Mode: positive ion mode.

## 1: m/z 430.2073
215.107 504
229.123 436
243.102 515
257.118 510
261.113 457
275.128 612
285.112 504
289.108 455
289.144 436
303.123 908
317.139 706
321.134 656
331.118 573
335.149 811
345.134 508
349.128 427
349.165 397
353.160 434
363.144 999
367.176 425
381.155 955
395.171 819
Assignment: Ion C20H32NO9+, likely [M+NH4]+ of C20H28O9; structure open. (p = 0.98). RT 430 s.
Peaks: 215.107: C14H15O2+; 229.123: C15H17O2+; 285.112: C17H17O4+; 289.144: C17H21O4+; 303.123: C17H19O5+; 317.139: C18H21O5+; 321.134: C17H21O6+; 331.118: C18H19O6+ (loss of C2H13NO3); 335.149: C18H23O6+ (loss of C2H9NO3); 345.134: C19H21O6+ (loss of CH11NO3); 349.128: C18H21O7+ (loss of C2H11NO2); 349.165: C19H25O6+ (loss of CH7NO3); 353.160: C18H25O7+ (loss of C2H7NO2); 363.144: C19H23O7+ (loss of CH9NO2); 367.176: C19H27O7+ (loss of CH5NO2); 381.155: C19H25O8+ (loss of CH7NO); 395.171: C20H27O8+ (loss of H2O + NH3)

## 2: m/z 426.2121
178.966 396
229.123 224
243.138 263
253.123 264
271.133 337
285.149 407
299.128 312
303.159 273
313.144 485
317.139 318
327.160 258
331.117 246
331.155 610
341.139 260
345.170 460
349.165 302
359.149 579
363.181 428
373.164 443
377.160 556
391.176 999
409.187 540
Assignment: Ion C21H32NO8+, likely [M+NH4]+ of C21H28O8; structure open. (p = 0.98). RT 430 s.
Peaks: 229.123: C15H17O2+; 243.138: C16H19O2+; 285.149: C18H21O3+; 299.128: C18H19O4+; 303.159: C18H23O4+; 313.144: C19H21O4+; 317.139: C18H21O5+; 327.160: C20H23O4+ (loss of CH9NO4); 331.117: C18H19O6+ (loss of C3H13NO2); 331.155: C19H23O5+ (loss of C2H9NO3); 341.139: C20H21O5+ (loss of CH11NO3); 345.170: C20H25O5+ (loss of CH7NO3); 349.165: C19H25O6+ (loss of C2H7NO2); 359.149: C20H23O6+ (loss of CH9NO2); 363.181: C20H27O6+ (loss of CH5NO2); 373.164: C21H25O6+ (loss of 2 H2O + NH3); 377.160: C20H25O7+ (loss of CH7NO); 391.176: C21H27O7+ (loss of H2O + NH3); 409.187: C21H29O8+ (loss of NH3)

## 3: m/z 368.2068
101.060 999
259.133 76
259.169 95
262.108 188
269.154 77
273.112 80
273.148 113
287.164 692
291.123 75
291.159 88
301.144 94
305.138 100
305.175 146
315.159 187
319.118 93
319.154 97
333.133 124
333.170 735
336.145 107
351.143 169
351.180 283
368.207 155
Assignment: Ion C19H30NO6+, likely [M+NH4]+ of C19H26O6; structure open. (p = 0.97). RT 432 s.
Peaks: 101.060: C5H9O2+; 259.133: C16H19O3+; 259.169: C17H23O2+; 269.154: C18H21O2+ (loss of CH9NO4); 273.112: C16H17O4+ (loss of C3H13NO2); 273.148: C17H21O3+ (loss of C2H9NO3); 287.164: C18H23O3+ (loss of CH7NO3); 291.123: C16H19O5+ (loss of C3H11NO); 291.159: C17H23O4+ (loss of C2H7NO2); 301.144: C18H21O4+ (loss of CH9NO2); 305.138: C17H21O5+ (loss of C2H9NO); 305.175: C18H25O4+ (loss of CH5NO2); 315.159: C19H23O4+ (loss of 2 H2O + NH3); 319.154: C18H23O5+ (loss of CH7NO); 333.170: C19H25O5+ (loss of H2O + NH3); 351.180: C19H27O6+ (loss of NH3); 368.207: C19H30NO6+ precursor

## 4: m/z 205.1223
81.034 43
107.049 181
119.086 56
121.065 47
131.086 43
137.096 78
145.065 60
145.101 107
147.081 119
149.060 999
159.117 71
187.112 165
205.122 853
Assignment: Ion formula C13H17O2+; adduct and structure open. (p = 1.00). RT 435 s.
Peaks: 81.034: C5H5O+; 107.049: C7H7O+ (loss of C6H10O); 119.086: C9H11+ (loss of C4H6O2); 121.065: C8H9O+ (loss of C5H8O); 131.086: C10H11+ (loss of C3H6O2); 137.096: C9H13O+ (loss of C4H4O); 145.065: C10H9O+ (loss of C3H8O); 145.101: C11H13+ (loss of C2H4O2); 147.081: C10H11O+ (loss of C3H6O); 149.060: C9H9O2+ (loss of C4H8); 159.117: C12H15+ (loss of CH2O2); 187.112: C13H15O+ (loss of H2O); 205.122: C13H17O2+ precursor

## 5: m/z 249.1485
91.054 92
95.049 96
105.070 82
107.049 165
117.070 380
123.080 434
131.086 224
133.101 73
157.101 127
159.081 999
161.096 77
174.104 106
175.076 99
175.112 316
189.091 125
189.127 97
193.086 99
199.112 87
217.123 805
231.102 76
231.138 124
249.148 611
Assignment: Ion formula C15H21O3+; adduct and structure open. (p = 1.00). RT 436 s.
Peaks: 91.054: C7H7+; 95.049: C6H7O+; 105.070: C8H9+; 107.049: C7H7O+; 117.070: C9H9+; 123.080: C8H11O+; 131.086: C10H11+; 133.101: C10H13+; 157.101: C12H13+ (loss of C3H8O3); 159.081: C11H11O+ (loss of C4H10O2); 161.096: C11H13O+ (loss of C4H8O2); 174.104: C12H14O+•; 175.076: C11H11O2+ (loss of C4H10O); 175.112: C12H15O+ (loss of C3H6O2); 189.091: C12H13O2+ (loss of C3H8O); 189.127: C13H17O+ (loss of C2H4O2); 193.086: C11H13O3+ (loss of C4H8); 199.112: C14H15O+ (loss of CH6O2); 217.123: C14H17O2+ (loss of CH4O); 231.138: C15H19O2+ (loss of H2O); 249.148: C15H21O3+ precursor

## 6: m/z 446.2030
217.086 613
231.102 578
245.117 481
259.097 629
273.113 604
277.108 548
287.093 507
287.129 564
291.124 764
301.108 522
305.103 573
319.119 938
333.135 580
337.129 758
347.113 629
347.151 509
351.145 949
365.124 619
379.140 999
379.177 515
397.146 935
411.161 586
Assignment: Ion C20H32NO10+, likely [M+NH4]+ of C20H28O10; structure open. (p = 0.94). RT 440 s.
Peaks: 217.086: C13H13O3+; 231.102: C14H15O3+; 245.117: C15H17O3+; 287.129: C17H19O4+; 301.108: C17H17O5+; 319.119: C17H19O6+; 337.129: C17H21O7+; 347.113: C18H19O7+ (loss of C2H13NO3); 351.145: C18H23O7+ (loss of C2H9NO3); 365.124: C18H21O8+ (loss of C2H11NO2); 379.140: C19H23O8+ (loss of CH9NO2)

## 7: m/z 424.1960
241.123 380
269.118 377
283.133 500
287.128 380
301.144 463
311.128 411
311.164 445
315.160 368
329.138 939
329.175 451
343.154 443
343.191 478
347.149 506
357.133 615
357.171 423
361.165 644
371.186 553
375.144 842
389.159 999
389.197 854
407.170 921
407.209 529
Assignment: Ion C21H30NO8+, likely [M+NH4]+ of C21H26O8; structure open. (p = 0.92). RT 446 s.
Peaks: 241.123: C16H17O2+; 283.133: C18H19O3+; 287.128: C17H19O4+; 301.144: C18H21O4+; 311.128: C19H19O4+; 311.164: C20H23O3+; 315.160: C19H23O4+; 329.138: C19H21O5+ (loss of C2H9NO3); 329.175: C20H25O4+ (loss of CH5NO4); 343.154: C20H23O5+ (loss of CH7NO3); 347.149: C19H23O6+ (loss of C2H7NO2); 357.133: C20H21O6+ (loss of CH9NO2); 361.165: C20H25O6+ (loss of CH5NO2); 375.144: C20H23O7+ (loss of CH7NO); 389.159: C21H25O7+ (loss of H2O + NH3); 407.170: C21H27O8+ (loss of NH3)

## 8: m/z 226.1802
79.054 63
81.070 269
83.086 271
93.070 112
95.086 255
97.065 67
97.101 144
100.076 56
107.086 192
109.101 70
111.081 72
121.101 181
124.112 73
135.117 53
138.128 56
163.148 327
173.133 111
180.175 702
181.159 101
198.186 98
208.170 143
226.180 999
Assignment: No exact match. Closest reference: Brassylic acid, O=C(O)CCCCCCCCCCCC(=O)O ([M+H-H2O]+ 227.1642), shifted by -0.9840 (+HN -O). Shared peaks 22, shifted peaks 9. Ion formula C13H24NO2+. Suggests O replaced by NH (such as acid to amide). The link is tentative. RT 447 s.
Peaks: 79.054: C6H7+; 81.070: C6H9+; 83.086: C6H11+; 93.070: C7H9+; 95.086: C7H11+; 97.065: C6H9O+; 97.101: C7H13+; 100.076: C5H10NO+; 107.086: C8H11+; 109.101: C8H13+; 111.081: C7H11O+; 121.101: C9H13+; 124.112: C8H14N+; 135.117: C10H15+ (loss of C3H9NO2); 138.128: C9H16N+ (loss of C4H8O2); 163.148: C12H19+ (loss of CH5NO2); 173.133: C13H17+ (loss of 2 H2O + NH3); 180.175: C12H22N+ (loss of CH2O2); 181.159: C12H21O+ (loss of CH3NO); 208.170: C13H22NO+ (loss of H2O); 226.180: C13H24NO2+ precursor

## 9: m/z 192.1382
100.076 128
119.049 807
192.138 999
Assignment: C12H17NO, seen as [M+H]+; assigned to DEET, CCN(CC)C(=O)c1cccc(C)c1. Class: Benzene and substituted derivatives. (p = 0.94). RT 449 s.
Peaks: 100.076: C5H10NO+ (*C(=O)N(CC)CC); 119.049: C8H7O+ (*C(=O)c1cccc(C)c1); 192.138: C12H18NO+ precursor
Candidates for C12H17NO [M+H]+, with the chance of each: DEET, CCN(CC)C(=O)c1cccc(C)c1, p=94%; something else, p=6%

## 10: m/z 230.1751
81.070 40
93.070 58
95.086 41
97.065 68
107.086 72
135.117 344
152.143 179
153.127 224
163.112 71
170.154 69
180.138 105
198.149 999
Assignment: Ion C12H24NO3+, likely [M+H]+ of C12H23NO3; structure open. (p = 1.00). RT 451 s.
Peaks: 81.070: C6H9+; 93.070: C7H9+; 95.086: C7H11+; 97.065: C6H9O+; 107.086: C8H11+; 135.117: C10H15+ (loss of C2H9NO3); 152.143: C10H18N+ (loss of C2H6O3); 153.127: C10H17O+ (loss of C2H7NO2); 163.112: C11H15O+ (loss of CH9NO2); 170.154: C10H20NO+ (loss of C2H4O2); 180.138: C11H18NO+ (loss of CH6O2); 198.149: C11H20NO2+ (loss of CH4O)

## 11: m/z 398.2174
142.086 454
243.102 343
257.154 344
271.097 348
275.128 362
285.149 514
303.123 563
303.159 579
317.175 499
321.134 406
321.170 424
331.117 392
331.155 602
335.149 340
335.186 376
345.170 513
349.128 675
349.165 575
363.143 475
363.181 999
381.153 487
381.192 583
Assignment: Ion formula C20H32NO7+; adduct and structure open. (p = 1.00). RT 453 s.
Peaks: 257.154: C17H21O2+; 285.149: C18H21O3+; 303.123: C17H19O5+ (loss of C3H13NO2); 303.159: C18H23O4+ (loss of C2H9NO3); 317.175: C19H25O4+ (loss of CH7NO3); 321.134: C17H21O6+ (loss of C3H11NO); 321.170: C18H25O5+ (loss of C2H7NO2); 331.155: C19H23O5+ (loss of CH9NO2); 335.149: C18H23O6+ (loss of C2H9NO); 335.186: C19H27O5+ (loss of CH5NO2); 345.170: C20H25O5+ (loss of 2 H2O + NH3); 349.165: C19H25O6+ (loss of CH7NO); 363.181: C20H27O6+ (loss of H2O + NH3); 381.192: C20H29O7+ (loss of NH3)

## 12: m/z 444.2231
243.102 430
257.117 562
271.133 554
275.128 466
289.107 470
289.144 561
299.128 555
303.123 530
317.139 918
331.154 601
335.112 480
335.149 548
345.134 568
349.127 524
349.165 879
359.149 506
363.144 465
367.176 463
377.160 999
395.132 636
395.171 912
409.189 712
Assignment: Ion C21H34NO9+, likely [M+NH4]+ of C21H30O9; structure open. (p = 0.97). RT 454 s.
Peaks: 243.102: C15H15O3+; 299.128: C18H19O4+; 317.139: C18H21O5+; 331.154: C19H23O5+; 335.149: C18H23O6+; 345.134: C19H21O6+ (loss of C2H13NO3); 349.127: C18H21O7+ (loss of C3H13NO2); 349.165: C19H25O6+ (loss of C2H9NO3); 359.149: C20H23O6+ (loss of CH11NO3); 363.144: C19H23O7+ (loss of C2H11NO2); 367.176: C19H27O7+ (loss of C2H7NO2); 377.160: C20H25O7+ (loss of CH9NO2); 395.171: C20H27O8+ (loss of CH7NO)

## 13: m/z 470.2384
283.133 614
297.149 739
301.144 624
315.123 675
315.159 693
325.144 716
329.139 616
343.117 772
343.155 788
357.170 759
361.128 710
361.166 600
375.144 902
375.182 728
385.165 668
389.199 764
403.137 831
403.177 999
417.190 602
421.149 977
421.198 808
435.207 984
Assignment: Ion formula C23H36NO9+; adduct and structure open. (p = 0.99). RT 454 s.
Peaks: 325.144: C20H21O4+; 343.155: C20H23O5+; 357.170: C21H25O5+; 361.166: C20H25O6+; 375.144: C20H23O7+ (loss of C3H13NO2); 375.182: C21H27O6+ (loss of C2H9NO3); 385.165: C22H25O6+ (loss of CH11NO3); 403.177: C22H27O7+ (loss of CH9NO2); 417.190: C23H29O7+ (loss of 2 H2O + NH3)

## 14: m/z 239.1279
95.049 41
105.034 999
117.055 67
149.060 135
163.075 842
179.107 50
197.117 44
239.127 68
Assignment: Ion C13H19O4+, likely [M+H]+ of C13H18O4; structure open. Class: Benzene and substituted derivatives. (p = 0.96). RT 462 s.
Peaks: 95.049: C6H7O+; 105.034: C7H5O+; 117.055: C5H9O3+; 149.060: C9H9O2+ (loss of C4H10O2); 163.075: C10H11O2+ (loss of C3H8O2); 179.107: C11H15O2+ (loss of C2H4O2); 197.117: C11H17O3+ (loss of C2H2O); 239.127: C13H19O4+ precursor

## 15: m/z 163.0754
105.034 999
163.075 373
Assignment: Ion formula C10H11O2+; adduct and structure open. (p = 1.00). RT 464 s.
Peaks: 105.034: C7H5O+ (loss of C3H6O); 163.075: C10H11O2+ precursor

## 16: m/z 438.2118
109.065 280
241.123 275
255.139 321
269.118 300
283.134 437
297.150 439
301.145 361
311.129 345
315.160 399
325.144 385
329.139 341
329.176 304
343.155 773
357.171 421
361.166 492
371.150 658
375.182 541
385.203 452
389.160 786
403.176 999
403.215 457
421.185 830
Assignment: Ion C22H32NO8+, likely [M+NH4]+ of C22H28O8; structure open. (p = 0.96). RT 465 s.
Peaks: 109.065: C7H9O+; 241.123: C16H17O2+; 255.139: C17H19O2+; 297.150: C19H21O3+; 301.145: C18H21O4+; 311.129: C19H19O4+; 315.160: C19H23O4+; 325.144: C20H21O4+; 329.139: C19H21O5+; 329.176: C20H25O4+; 343.155: C20H23O5+ (loss of C2H9NO3); 357.171: C21H25O5+ (loss of CH7NO3); 371.150: C21H23O6+ (loss of CH9NO2); 375.182: C21H27O6+ (loss of CH5NO2); 389.160: C21H25O7+ (loss of CH7NO); 403.176: C22H27O7+ (loss of H2O + NH3)

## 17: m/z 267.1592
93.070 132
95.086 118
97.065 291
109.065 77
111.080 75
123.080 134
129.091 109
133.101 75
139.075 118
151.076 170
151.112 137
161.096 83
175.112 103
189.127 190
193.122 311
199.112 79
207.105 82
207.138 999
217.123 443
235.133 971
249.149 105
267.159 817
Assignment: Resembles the [M+H]+ spectrum of Methyl jasmonate (CCC=CCC1C(=O)CCC1CC(=O)OC, m/z 225.1485); the precursor differs by +C2H2O. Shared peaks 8, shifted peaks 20. Likely C15H22O4, observed as [M+H]+. The link is tentative. RT 472 s.
Peaks: 93.070: C7H9+; 95.086: C7H11+; 97.065: C6H9O+; 109.065: C7H9O+; 111.080: C7H11O+; 123.080: C8H11O+; 133.101: C10H13+; 139.075: C8H11O2+; 151.076: C9H11O2+; 151.112: C10H15O+; 161.096: C11H13O+; 175.112: C12H15O+ (loss of C3H8O3); 189.127: C13H17O+ (loss of C2H6O3); 193.122: C12H17O2+ (loss of C3H6O2); 207.138: C13H19O2+ (loss of C2H4O2); 217.123: C14H17O2+ (loss of CH6O2); 235.133: C14H19O3+ (loss of CH4O); 249.149: C15H21O3+ (loss of H2O); 267.159: C15H23O4+ precursor

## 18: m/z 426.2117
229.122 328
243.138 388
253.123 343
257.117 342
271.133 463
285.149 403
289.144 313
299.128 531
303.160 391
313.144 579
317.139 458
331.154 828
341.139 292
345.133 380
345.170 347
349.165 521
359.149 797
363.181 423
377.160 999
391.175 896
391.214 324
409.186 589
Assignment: Ion C21H32NO8+, likely [M+NH4]+ of C21H28O8; structure open. (p = 0.95). RT 474 s.
Peaks: 229.122: C15H17O2+; 243.138: C16H19O2+; 285.149: C18H21O3+; 289.144: C17H21O4+; 299.128: C18H19O4+; 303.160: C18H23O4+; 313.144: C19H21O4+; 317.139: C18H21O5+; 331.154: C19H23O5+ (loss of C2H9NO3); 341.139: C20H21O5+ (loss of CH11NO3); 345.133: C19H21O6+ (loss of C2H11NO2); 345.170: C20H25O5+ (loss of CH7NO3); 349.165: C19H25O6+ (loss of C2H7NO2); 359.149: C20H23O6+ (loss of CH9NO2); 363.181: C20H27O6+ (loss of CH5NO2); 377.160: C20H25O7+ (loss of CH7NO); 391.175: C21H27O7+ (loss of H2O + NH3); 409.186: C21H29O8+ (loss of NH3)

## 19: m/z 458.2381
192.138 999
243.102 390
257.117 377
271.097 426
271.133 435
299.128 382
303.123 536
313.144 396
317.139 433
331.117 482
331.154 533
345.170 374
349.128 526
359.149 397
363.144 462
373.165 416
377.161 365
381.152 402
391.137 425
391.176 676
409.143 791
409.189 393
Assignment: Ion formula C22H36NO9+; adduct and structure open. (p = 0.98). RT 476 s.
Peaks: 192.138: C12H18NO+; 243.102: C15H15O3+; 313.144: C19H21O4+; 331.154: C19H23O5+; 345.170: C20H25O5+; 359.149: C20H23O6+ (loss of C2H13NO3); 363.144: C19H23O7+ (loss of C3H13NO2); 373.165: C21H25O6+ (loss of CH11NO3); 377.161: C20H25O7+ (loss of C2H11NO2); 391.176: C21H27O7+ (loss of CH9NO2)

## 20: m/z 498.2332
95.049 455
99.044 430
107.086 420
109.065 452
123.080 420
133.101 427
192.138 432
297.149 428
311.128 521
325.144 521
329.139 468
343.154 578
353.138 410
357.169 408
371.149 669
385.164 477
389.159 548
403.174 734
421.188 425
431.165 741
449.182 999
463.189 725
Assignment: Ion formula C24H36NO10+; adduct and structure open. (p = 1.00). RT 479 s.
Peaks: 95.049: C6H7O+; 99.044: C5H7O2+; 107.086: C8H11+; 109.065: C7H9O+; 123.080: C8H11O+; 133.101: C10H13+; 192.138: C12H18NO+; 353.138: C21H21O5+; 357.169: C21H25O5+; 371.149: C21H23O6+; 385.164: C22H25O6+; 389.159: C21H25O7+; 403.174: C22H27O7+ (loss of C2H9NO3); 449.182: C23H29O9+ (loss of CH7NO)

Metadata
Source given for the study: environmental samples
Instrument: Q Exactive
Study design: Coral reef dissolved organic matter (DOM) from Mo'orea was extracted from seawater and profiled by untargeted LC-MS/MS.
Method: Q Exactive LC-MS/MS, PPL extract
Material: seawater DOM (PPL extract)
Setting: coral reef, Mo'orea
Dataset: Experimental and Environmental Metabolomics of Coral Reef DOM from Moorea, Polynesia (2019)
